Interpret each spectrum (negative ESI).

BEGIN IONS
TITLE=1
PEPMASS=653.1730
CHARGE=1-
133.029 23 C8H5O2-
283.061 11 C16H11O5-
284.033 11 C15H8O6-•
297.041 27 C16H9O6-
298.048 21 C16H10O6-•
299.056 22 C16H11O6-
309.041 87 C17H9O6-
311.057 22 C17H11O6-
327.052 100 C17H11O7-
357.062 37 C18H13O8-
429.084 11 C21H17O10-
431.099 12 C21H19O10-
473.109 16 C23H21O11-
593.152 87 C27H29O15-
END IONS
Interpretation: Ion formula C29H33O17-; adduct and structure open. (p = 1.00). Collision energy 27.5.

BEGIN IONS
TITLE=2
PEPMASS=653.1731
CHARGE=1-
59.014 100 C2H3O2-
93.035 37 C6H5O-
137.024 62 C7H5O3-
152.011 29 C7H4O4-•
167.035 47 C8H7O4-
179.035 31 C9H7O4-
209.046 49 C10H9O5-
281.069 20
293.046 57 C17H9O5-
323.056 17 C18H11O6-
449.110 19 C21H21O11-
491.122 20
577.157 17 C27H29O14-
593.151 54 C27H29O15-
END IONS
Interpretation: Ion formula C29H33O17-; adduct and structure open. Class: Tannins. (p = 1.00). Collision energy 27.5.

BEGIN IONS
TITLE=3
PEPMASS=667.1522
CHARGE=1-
59.014 6 C2H3O2-
60.993 22 CHO3-
71.014 1
88.988 100 C2HO4-
117.035 8 C8H5O-
173.024 4
175.004 6
269.047 1
281.046 2
283.063 5
293.046 85 C17H9O5-
311.057 9 C17H11O6-
413.088 14 C21H17O9-
577.157 32 C27H29O14-
END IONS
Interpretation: Ion formula C29H31O18-; adduct and structure open. (p = 0.92). Collision energy 27.5.

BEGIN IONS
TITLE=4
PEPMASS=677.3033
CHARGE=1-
57.035 85 C3H5O-
59.014 100 C2H3O2-
71.014 47 C3H3O2-
73.029 23 C3H5O2-
89.024 44 C3H5O3-
99.045 36 C5H7O2-
101.024 49 C4H5O3-
113.024 20 C5H5O3-
119.035 17 C4H7O4-
123.045 12 C7H7O2-
125.024 27 C6H5O3-
161.045 10 C6H9O5-
179.056 19 C6H11O6-
677.303 53 C31H49O16- precursor
END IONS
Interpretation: Ion formula C31H49O16-; adduct and structure open. (p = 0.99). Collision energy 27.5.

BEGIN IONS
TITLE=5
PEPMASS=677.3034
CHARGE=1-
57.035 79 C3H5O-
59.014 100 C2H3O2-
71.014 48 C3H3O2-
73.029 31 C3H5O2-
89.024 46 C3H5O3-
99.045 36 C5H7O2-
101.024 51 C4H5O3-
113.024 28 C5H5O3-
125.024 25 C6H5O3-
151.004 20
179.056 19 C6H11O6-
271.061 56 C15H11O5-
533.261 23 C25H41O12-
677.304 58 C31H49O16- precursor
END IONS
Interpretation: Ion formula C31H49O16-; adduct and structure open. (p = 0.99). Collision energy 27.5.

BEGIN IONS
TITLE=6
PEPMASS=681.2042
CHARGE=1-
59.014 1
63.024 4
65.003 8 C4HO-
83.014 5 C4H3O2-
93.035 6 C6H5O-
107.014 16
119.050 38 C8H7O-
151.004 45
165.019 2
169.015 2
175.004 1
177.020 5 C9H5O4-
271.061 100 C15H11O5-
681.200 5 C31H37O17- precursor
END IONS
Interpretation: Ion C31H37O17-, likely [M-H]- of C31H38O17; structure open. Class: Flavonoids. (p = 0.96). Collision energy 27.5.

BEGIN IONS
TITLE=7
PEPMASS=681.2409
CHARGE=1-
71.014 2
85.030 1
121.030 4
122.037 3
136.017 64 C7H4O3-•
137.024 2
151.040 100 C8H7O3-
160.053 2
161.045 1
163.040 1
175.076 2
342.111 5
357.135 69 C20H21O6-
519.190 1
END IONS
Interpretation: Ion C32H41O16-, likely [M-H]- of C32H42O16; structure open. (p = 0.99). Collision energy 27.5.
Chance of each structure for C32H42O16 [M-H]-: Pinoresinol diglucoside, COc1cc(C2OCC3C(c4ccc(OC5OC(CO)C(O)C(O)C5O)c(OC)c4)OCC23)ccc1OC1OC(CO)C(O)C(O)C1O, p=0.20 | COc1cc(C2OCC3C(c4ccc(OC5OC(CO)C(O)C(O)C5OC5OC(CO)C(O)C(O)C5O)c(OC)c4)OCC23)ccc1O, p=0.11 | none of these, p=0.69

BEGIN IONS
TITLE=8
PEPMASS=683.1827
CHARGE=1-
59.014 100 C2H3O2-
71.014 18 C3H3O2-
108.022 18 C6H4O2-•
123.045 19 C7H7O2-
151.004 14
152.012 33 C7H4O4-•
153.020 14 C7H5O4-
166.027 13 C8H6O4-•
167.035 83 C8H7O4-
209.046 60 C10H9O5-
269.065 13
311.077 28 C14H15O8-
479.119 17 C22H23O12-
623.163 28 C28H31O16-
END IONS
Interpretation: Ion formula C30H35O18-; adduct and structure open. Class: Tannins. (p = 1.00). Collision energy 27.5.

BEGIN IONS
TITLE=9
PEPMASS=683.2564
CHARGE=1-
59.014 25 C2H3O2-
71.014 15 C3H3O2-
101.024 11 C4H5O3-
281.082 14 C17H13O4-
314.116 9
326.116 14 C19H18O5-•
327.124 9 C19H19O5-
329.140 17 C19H21O5-
341.140 12 C20H21O5-
476.169 15 C24H28O10-•
488.169 9
491.193 100 C25H31O10-
503.193 75 C26H31O10-
521.204 14 C26H33O11-
END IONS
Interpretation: Ion C32H43O16-, likely [M-H]- of C32H44O16; structure open. (p = 1.00). Collision energy 27.5.

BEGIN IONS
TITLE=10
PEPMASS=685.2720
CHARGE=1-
59.014 22 C2H3O2-
71.014 14 C3H3O2-
85.030 8
101.024 9 C4H5O3-
121.030 11
122.038 12
147.045 6
165.056 20
179.071 8
195.067 9
269.103 6
346.143 9
361.166 54 C20H25O6-
523.219 100 C26H35O11-
END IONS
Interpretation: C32H46O16, [M-H]-: Secoisolariciresinol diglucoside or an isomer (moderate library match). COc1cc(CC(COC2OC(CO)C(O)C(O)C2O)C(COC2OC(CO)C(O)C(O)C2O)Cc2ccc(O)c(OC)c2)ccc1O. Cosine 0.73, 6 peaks. Collision energy 27.5.

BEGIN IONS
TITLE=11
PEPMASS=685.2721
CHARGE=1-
109.030 4
121.030 12 C7H5O2-
122.037 13 C7H6O2-•
123.045 1
135.045 2
137.024 1
147.045 4 C9H7O2-
154.027 1
165.056 23 C9H9O3-
179.071 8 C10H11O3-
315.125 2
346.142 10 C19H22O6-•
361.166 100 C20H25O6-
523.220 4
END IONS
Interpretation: Ion C32H45O16-, likely [M-H]- of C32H46O16; structure open. Class: Lignan glycosides. (p = 1.00). Collision energy 27.5.
Chance of each structure for C32H46O16 [M-H]-: COc1cc(CC(CO)C(CO)Cc2ccc(OC3OC(CO)C(O)C(O)C3O)c(OC)c2)ccc1OC1OC(CO)C(O)C(O)C1O (in silico), p=0.11 | none of these, p=0.89

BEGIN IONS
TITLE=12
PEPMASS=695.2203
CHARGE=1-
63.024 3
65.003 6 C4HO-
83.014 6 C4H3O2-
93.035 7 C6H5O-
107.014 16
119.050 37 C8H7O-
125.024 2
151.004 49
165.019 2
169.014 3
177.019 5 C9H5O4-
187.040 2
271.061 100 C15H11O5-
695.220 5 C32H39O17- precursor
END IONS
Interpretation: Ion C32H39O17-, likely [M-H]- of C32H40O17; structure open. Class: Flavonoids. (p = 0.99). Collision energy 27.5.
Chance of each structure for C32H40O17 [M-H]-: CC1OC(OC2C(C)OC(Oc3cc(O)c4c(c3)OC(c3ccc(O)cc3)CC4=O)C(O)C2O)C(O)C(OC2OCC(O)C(O)C2O)C1O (in silico), p=0.07 | CC1OC(OC2COC(OC3C(C)OC(Oc4cc(O)c5c(c4)OC(c4ccc(O)cc4)CC5=O)C(O)C3O)C(O)C2O)C(O)C(O)C1O (in silico), p=0.03 | none of these, p=0.90

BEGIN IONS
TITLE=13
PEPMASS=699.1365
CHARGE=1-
117.035 19 C8H5O-
159.045 8 C10H7O2-
307.061 10 C18H11O5-
330.054 4
331.062 37 C20H11O5-
333.040 6
374.044 11
375.051 100 C21H11O7-
399.051 13
401.030 8
417.062 18 C23H13O8-
443.042 5
537.085 12 C30H17O10-
699.137 82 C36H27O15- precursor
END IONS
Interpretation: Ion C36H27O15-, likely [M-H]- of C36H28O15; structure open. (p = 0.97). Collision energy 27.5.

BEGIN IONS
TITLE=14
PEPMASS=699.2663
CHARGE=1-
293.082 28 C18H13O4-
305.083 21 C19H13O4-
306.091 18 C19H14O4-•
308.106 28 C19H16O4-•
309.114 33 C19H17O4-
320.106 22 C20H16O4-•
321.113 23 C20H17O4-
323.129 22 C20H19O4-
338.117 15 C20H18O5-•
474.170 14 C28H26O7-•
477.192 78 C28H29O7-
489.195 13
507.204 34 C29H31O8-
519.203 100 C30H31O8-
END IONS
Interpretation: Ion C36H43O14-, likely [M-H]- of C36H44O14; structure open. (p = 0.98). Collision energy 27.5.

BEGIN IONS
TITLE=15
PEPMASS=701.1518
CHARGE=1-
117.035 40 C8H5O-
151.004 19
159.045 28 C10H7O2-
181.066 28 C13H9O-
225.056 49 C14H9O3-
249.056 18 C16H9O3-
251.035 59
293.046 31 C17H9O5-
369.078 19 C23H13O5-
387.088 76 C23H15O6-
413.067 49 C24H13O7-
521.090 23
539.099 100 C30H19O10-
701.149 20 C36H29O15- precursor
END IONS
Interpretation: Ion C36H29O15-, likely [M-H]- of C36H30O15; structure open. Class: Flavonoids. (p = 0.99). Collision energy 27.5.

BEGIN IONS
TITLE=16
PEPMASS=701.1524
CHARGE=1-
107.014 5
117.035 5 C8H5O-
151.004 12
239.035 5
268.037 5
284.033 38 C15H8O6-•
285.041 8 C15H9O6-
387.088 83 C23H15O6-
411.089 4 C25H15O6-
453.098 6 C27H17O7-
455.077 9 C26H15O8-
495.110 17 C29H19O8-
539.099 100 C30H19O10-
701.148 6 C36H29O15- precursor
END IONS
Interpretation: Ion C36H29O15-, likely [M-H]- of C36H30O15; structure open. (p = 0.98). Collision energy 27.5.
Chance of each structure for C36H30O15 [M-H]-: O=C1CC(c2ccc(Oc3c(O)cc4oc(-c5ccc(O)cc5)cc(=O)c4c3O)cc2)Oc2cc(OC3OC(CO)C(O)C(O)C3O)cc(O)c21 (in silico), p=0.19 | none of these, p=0.81

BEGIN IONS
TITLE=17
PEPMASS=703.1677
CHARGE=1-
119.050 24 C8H7O-
151.004 36
157.066 18 C11H9O-
159.045 83 C10H7O2-
199.077 13 C13H11O2-
201.056 100 C12H9O3-
225.056 16 C14H9O3-
243.066 19 C14H11O4-
311.057 62 C17H11O6-
351.088 25 C20H15O6-
353.067 15 C19H13O7-
389.104 16 C23H17O6-
541.115 70 C30H21O10-
703.168 72 C36H31O15- precursor
END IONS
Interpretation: Ion C36H31O15-, likely [M-H]- of C36H32O15; structure open. (p = 0.99). Collision energy 27.5.

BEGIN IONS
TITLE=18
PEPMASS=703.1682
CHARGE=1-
119.050 29 C8H7O-
151.004 43
157.066 26 C11H9O-
159.045 88 C10H7O2-
199.077 15 C13H11O2-
201.056 100 C12H9O3-
225.055 19 C14H9O3-
243.066 22 C14H11O4-
311.057 65 C17H11O6-
351.086 26 C20H15O6-
353.067 21 C19H13O7-
389.104 21 C23H17O6-
541.115 71 C30H21O10-
703.167 84 C36H31O15- precursor
END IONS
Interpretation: Ion C36H31O15-, likely [M-H]- of C36H32O15; structure open. (p = 0.99). Collision energy 27.5.

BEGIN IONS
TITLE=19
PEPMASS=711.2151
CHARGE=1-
119.050 100 C8H7O-
120.054 1
149.024 3
163.040 73 C9H7O3-
164.048 4
208.038 2
223.061 3
325.093 6 C15H17O8-
END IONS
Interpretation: Ion formula C32H39O18-; adduct and structure open. (p = 0.99). Collision energy 27.5.

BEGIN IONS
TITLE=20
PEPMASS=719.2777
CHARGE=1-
59.014 100 C2H3O2-
71.014 57 C3H3O2-
85.030 21 C4H5O2-
89.025 56 C3H5O3-
101.024 33 C4H5O3-
113.025 20 C5H5O3-
119.035 12 C4H7O4-
146.037 25 C9H6O2-•
164.048 11 C9H8O3-•
179.057 11 C6H11O6-
179.072 39 C10H11O3-
182.058 26 C9H10O4-•
197.082 56 C10H13O4-
359.135 100 C16H23O9-
END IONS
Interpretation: Ion formula C32H47O18-; adduct and structure open. (p = 0.97). Collision energy 27.5.

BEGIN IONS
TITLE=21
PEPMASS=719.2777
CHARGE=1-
59.014 100 C2H3O2-
71.014 57 C3H3O2-
85.030 21 C4H5O2-
89.025 56 C3H5O3-
101.024 33 C4H5O3-
113.025 20 C5H5O3-
119.035 12 C4H7O4-
146.037 25 C9H6O2-•
164.048 11 C9H8O3-•
179.057 11 C6H11O6-
179.072 39 C10H11O3-
182.058 26 C9H10O4-•
197.082 56 C10H13O4-
359.135 100 C16H23O9-
END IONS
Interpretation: Ion formula C32H47O18-; adduct and structure open. (p = 0.97). Collision energy 27.5.

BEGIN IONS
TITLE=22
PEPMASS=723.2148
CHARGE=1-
59.014 3
63.024 3
65.003 7 C4HO-
83.014 10 C4H3O2-
93.035 6 C6H5O-
107.014 14
119.050 34 C8H7O-
151.004 48
165.019 2
175.004 3
177.019 6 C9H5O4-
245.067 2
247.082 2
271.061 100 C15H11O5-
END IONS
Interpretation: Ion C33H39O18-, likely [M-H]- of C33H40O18; structure open. (p = 1.00). Collision energy 27.5.
Chance of each structure for C33H40O18 [M-H]-: Melitidin, CC1OC(OC2C(Oc3cc(O)c4c(c3)OC(c3ccc(O)cc3)CC4=O)OC(COC(=O)CC(C)(O)CC(=O)O)C(O)C2O)C(O)C(O)C1O, p=0.26 | none of these, p=0.74

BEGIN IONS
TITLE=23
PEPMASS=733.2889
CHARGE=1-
121.030 15 C7H5O2-
122.038 15 C7H6O2-•
149.025 35 C8H5O3-
150.032 100 C8H6O3-•
164.048 10 C9H8O3-•
165.056 64 C9H9O3-
195.067 21 C10H11O4-
314.116 10 C18H18O5-•
329.140 13 C19H21O5-
625.242 20
637.245 17 C38H37O9-
667.257 14 C39H39O10-
685.269 19
703.282 11
END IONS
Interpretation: Ion C40H45O13-, likely [M-H]- of C40H46O13; structure open. (p = 0.94). Collision energy 27.5.

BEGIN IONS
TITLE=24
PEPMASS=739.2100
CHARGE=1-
117.035 14 C8H5O-
131.014 4
173.024 7
175.004 15
269.045 5 C15H9O5-
283.061 20 C16H11O5-
293.046 100 C17H9O5-
311.056 30 C17H11O6-
314.044 4
323.057 6 C18H11O6-
341.066 4 C18H13O7-
457.114 6 C23H21O10-
575.142 17 C27H27O14-
739.210 23 C33H39O19- precursor
END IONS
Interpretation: Ion C33H39O19-, likely [M-H]- of C33H40O19; structure open. Class: Flavonoids. (p = 1.00). Collision energy 27.5.

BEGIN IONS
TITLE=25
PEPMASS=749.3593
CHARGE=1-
59.014 22 C2H3O2-
71.014 18 C3H3O2-
89.024 15 C3H5O3-
101.024 14 C4H5O3-
113.025 6 C5H5O3-
119.035 6 C4H7O4-
125.024 6 C6H5O3-
165.129 18 C11H17O-
247.207 15 C17H27O-
265.077 6
273.186 7 C18H25O2-
291.197 100 C18H27O3-
397.135 38 C15H25O12-
415.146 25 C15H27O13-
END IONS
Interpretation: Ion formula C35H57O17-; adduct and structure open. (p = 0.90). Collision energy 27.5.

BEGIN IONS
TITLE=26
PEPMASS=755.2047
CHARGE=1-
59.014 15 C2H3O2-
117.035 11 C8H5O-
283.062 8 C16H11O5-
295.062 13 C17H11O5-
309.077 8 C18H13O5-
311.057 9 C17H11O6-
321.040 9
323.057 13 C18H11O6-
337.072 10 C19H13O6-
351.049 8
365.067 42 C20H13O7-
395.075 10
485.111 9 C24H21O11-
755.205 100 C33H39O20- precursor
END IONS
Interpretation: Ion C33H39O20-, likely [M-H]- of C33H40O20; structure open. (p = 0.99). Collision energy 27.5.

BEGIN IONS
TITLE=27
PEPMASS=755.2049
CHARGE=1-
133.029 22 C8H5O2-
283.061 12 C16H11O5-
284.033 12 C15H8O6-•
285.041 10 C15H9O6-
297.041 24 C16H9O6-
298.049 19 C16H10O6-•
299.056 22 C16H11O6-
309.041 40 C17H9O6-
311.057 17 C17H11O6-
327.051 100 C17H11O7-
339.052 6 C18H11O7-
357.062 38 C18H13O8-
473.110 15 C23H21O11-
755.204 33 C33H39O20- precursor
END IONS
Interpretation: Ion C33H39O20-, likely [M-H]- of C33H40O20; structure open. Class: Flavonoids. (p = 0.97). Collision energy 27.5.

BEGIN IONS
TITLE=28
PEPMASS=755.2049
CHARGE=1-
117.035 12 C8H5O-
130.087 11
283.061 9 C16H11O5-
295.062 15 C17H11O5-
297.077 53 C17H13O5-
309.077 9 C18H13O5-
323.056 10 C18H11O6-
325.072 23 C18H13O6-
337.073 10 C19H13O6-
353.067 100 C19H13O7-
365.066 9 C20H13O7-
383.078 57 C20H15O8-
473.109 17 C23H21O11-
755.205 73 C33H39O20- precursor
END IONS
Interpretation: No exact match. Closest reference: Vicenin 2, O=c1cc(-c2ccc(O)cc2)oc2c(C3OC(CO)C(O)C(O)C3O)c(O)c(C3OC(CO)C(O)C(O)C3O)c(O)c12 ([M-H]- 593.1512), shifted by +162.0528 (+C6H10O5). That gives C33H40O20 ([M-H]-). Treat the relationship as a lead only. Collision energy 27.5.

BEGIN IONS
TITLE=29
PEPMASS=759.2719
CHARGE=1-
109.030 13 C6H5O2-
136.017 10 C7H4O3-•
137.024 11 C7H5O3-
151.040 10 C8H7O3-
191.072 10 C11H11O3-
267.067 11 C16H11O4-
279.067 17 C17H11O4-
294.090 10
297.114 20 C18H17O4-
312.101 20 C18H16O5-•
327.124 100 C19H19O5-
357.135 15 C20H21O6-
375.145 33 C20H23O7-
537.199 32 C26H33O12-
END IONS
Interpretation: Ion C34H47O19-, likely [M+CH3COO]- of C32H44O17; structure open. Class: Lignan glycosides. (p = 0.96). Collision energy 27.5.

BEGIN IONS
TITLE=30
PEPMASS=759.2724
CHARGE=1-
109.030 15 C6H5O2-
136.017 11 C7H4O3-•
137.024 17 C7H5O3-
151.040 10 C8H7O3-
179.035 21 C9H7O4-
191.072 10 C11H11O3-
267.068 11
279.066 14 C17H11O4-
297.113 20 C18H17O4-
312.101 19 C18H16O5-•
327.124 100 C19H19O5-
357.135 13 C20H21O6-
375.146 34 C20H23O7-
537.199 30 C26H33O12-
END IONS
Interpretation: Ion C34H47O19-, likely [M+CH3COO]- of C32H44O17; structure open. Class: Lignan glycosides. (p = 0.95). Collision energy 27.5.

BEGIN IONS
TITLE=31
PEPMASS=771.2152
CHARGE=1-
65.003 11 C4HO-
83.014 8 C4H3O2-
93.034 8 C6H5O-
107.014 19
119.050 46 C8H7O-
145.029 4
151.004 63
160.017 4
175.003 4
175.040 4 C10H7O3-
177.019 5 C9H5O4-
271.061 100 C15H11O5-
337.094 9 C16H17O8-
609.162 18 C31H29O13-
END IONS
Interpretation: Ion C37H39O18-, likely [M-H]- of C37H40O18; structure open. Class: Flavonoids. (p = 0.99). Collision energy 27.5.

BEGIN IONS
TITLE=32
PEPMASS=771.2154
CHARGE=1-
63.024 3
65.003 7 C4HO-
83.014 6 C4H3O2-
93.035 7 C6H5O-
107.014 15
119.050 36 C8H7O-
134.037 4
151.004 51
160.016 3
165.019 3
175.040 3
177.019 7 C9H5O4-
271.061 100 C15H11O5-
609.163 19 C31H29O13-
END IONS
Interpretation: Ion C37H39O18-, likely [M-H]- of C37H40O18; structure open. (p = 0.99). Collision energy 27.5.

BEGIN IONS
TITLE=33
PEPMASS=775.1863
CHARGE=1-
59.014 4 C2H3O2-
117.034 12 C8H5O-
173.024 6
175.004 12
269.046 4 C15H9O5-
281.046 4
283.062 16 C16H11O5-
293.046 100 C17H9O5-
311.057 30 C17H11O6-
314.044 3
323.057 7 C18H11O6-
341.066 4
575.142 6 C27H27O14-
739.211 31 C33H39O19-
END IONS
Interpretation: Ion C33H40ClO19-, likely [M+Cl]- of C33H40O19; structure open. Class: Flavonoids. (p = 0.99). Collision energy 27.5.

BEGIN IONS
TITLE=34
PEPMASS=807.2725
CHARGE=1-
59.014 1
89.024 1
119.050 100 C8H7O-
120.054 1
163.040 73 C9H7O3-
241.050 2
325.093 7 C15H17O8-
END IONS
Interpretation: Ion formula C38H47O19-; adduct and structure open. (p = 0.90). Collision energy 27.5.

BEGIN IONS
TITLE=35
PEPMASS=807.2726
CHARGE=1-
59.014 2
119.050 100 C8H7O-
163.040 70 C9H7O3-
325.093 7 C15H17O8-
END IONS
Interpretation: Ion formula C38H47O19-; adduct and structure open. (p = 0.90). Collision energy 27.5.

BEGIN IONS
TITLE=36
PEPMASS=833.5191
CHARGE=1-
59.014 4 C2H3O2-
78.959 72 O3P-
96.970 16 H2O4P-
116.972 5
141.017 5
152.996 28 C3H6O5P-
223.002 7 C6H8O7P-
241.012 42 C6H10O8P-
255.233 78 C16H31O2-
279.233 67 C18H31O2-
391.221 4
553.282 5
592.500 4
833.518 100 C43H78O13P- precursor
END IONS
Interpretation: [M-H]- of PI 16:0_18:2, C43H79O13P (rule-based lipid annotation). Collision energy 27.5.

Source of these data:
Study organism: Cycas revoluta
Mass spectrometer: Q Exactive
Data set: Reference metabolome of Cycas revoluta, several tissues, redundant spectra removed
